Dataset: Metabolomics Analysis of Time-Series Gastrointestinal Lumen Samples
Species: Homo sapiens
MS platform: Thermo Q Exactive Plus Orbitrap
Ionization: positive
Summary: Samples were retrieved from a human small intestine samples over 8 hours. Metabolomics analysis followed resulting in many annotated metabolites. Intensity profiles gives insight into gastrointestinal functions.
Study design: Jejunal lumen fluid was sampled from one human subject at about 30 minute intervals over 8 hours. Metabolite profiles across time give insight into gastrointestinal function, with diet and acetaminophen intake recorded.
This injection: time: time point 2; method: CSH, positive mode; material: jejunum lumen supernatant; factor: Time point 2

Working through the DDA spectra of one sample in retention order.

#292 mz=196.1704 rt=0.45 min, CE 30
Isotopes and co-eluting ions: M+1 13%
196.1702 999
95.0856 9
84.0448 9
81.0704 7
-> Composition C12H22NO+; not identified further. Estimated probability 1.00.
Peak assignments: 196.1702 C12H22NO+ (precursor); 95.0856 C7H11+; 84.0448 C4H6NO+; 81.0704 C6H9+

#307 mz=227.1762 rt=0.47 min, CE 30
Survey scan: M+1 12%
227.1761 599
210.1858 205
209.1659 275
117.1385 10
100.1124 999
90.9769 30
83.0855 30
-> Composition C12H23N2O2+; not identified further. Estimated probability 1.00.
Peak assignments: 227.1761 C12H23N2O2+ (precursor); 209.1659 C12H21N2O+; 100.1124 C6H14N+

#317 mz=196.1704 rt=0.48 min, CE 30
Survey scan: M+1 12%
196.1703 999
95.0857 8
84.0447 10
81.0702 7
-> Composition C12H22NO+; not identified further. Estimated probability 1.00.
Peak assignments: 196.1703 C12H22NO+ (precursor); 95.0857 C7H11+; 84.0447 C4H6NO+; 81.0702 C6H9+

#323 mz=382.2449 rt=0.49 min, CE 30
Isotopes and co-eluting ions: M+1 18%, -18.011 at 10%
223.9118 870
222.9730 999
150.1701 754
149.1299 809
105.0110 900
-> Unassigned.

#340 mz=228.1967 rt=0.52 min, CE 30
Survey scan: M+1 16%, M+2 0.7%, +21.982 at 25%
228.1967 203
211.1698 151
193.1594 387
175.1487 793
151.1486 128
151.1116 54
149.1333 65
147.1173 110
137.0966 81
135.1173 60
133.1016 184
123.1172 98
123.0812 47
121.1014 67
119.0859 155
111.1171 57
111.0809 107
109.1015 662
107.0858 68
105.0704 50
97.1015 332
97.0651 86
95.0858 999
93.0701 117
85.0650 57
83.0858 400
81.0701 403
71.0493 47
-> Composition C13H26NO2+; not identified further. Class: Fatty Acyls. Estimated probability 1.00.
Peak assignments: 228.1967 C13H26NO2+ (precursor); 211.1698 C13H23O2+; 193.1594 C13H21O+; 175.1487 C13H19+; 151.1486 C11H19+; 151.1116 C10H15O+; 149.1333 C11H17+; 147.1173 C11H15+; 135.1173 C10H15+; 133.1016 C10H13+; 123.1172 C9H15+; 123.0812 C8H11O+; 121.1014 C9H13+; 119.0859 C9H11+; 111.1171 C8H15+; 111.0809 C7H11O+; 109.1015 C8H13+; 107.0858 C8H11+; 105.0704 C8H9+; 97.1015 C7H13+; 97.0651 C6H9O+; 95.0858 C7H11+; 93.0701 C7H9+; 85.0650 C5H9O+; 83.0858 C6H11+; 81.0701 C6H9+; 71.0493 C4H7O+
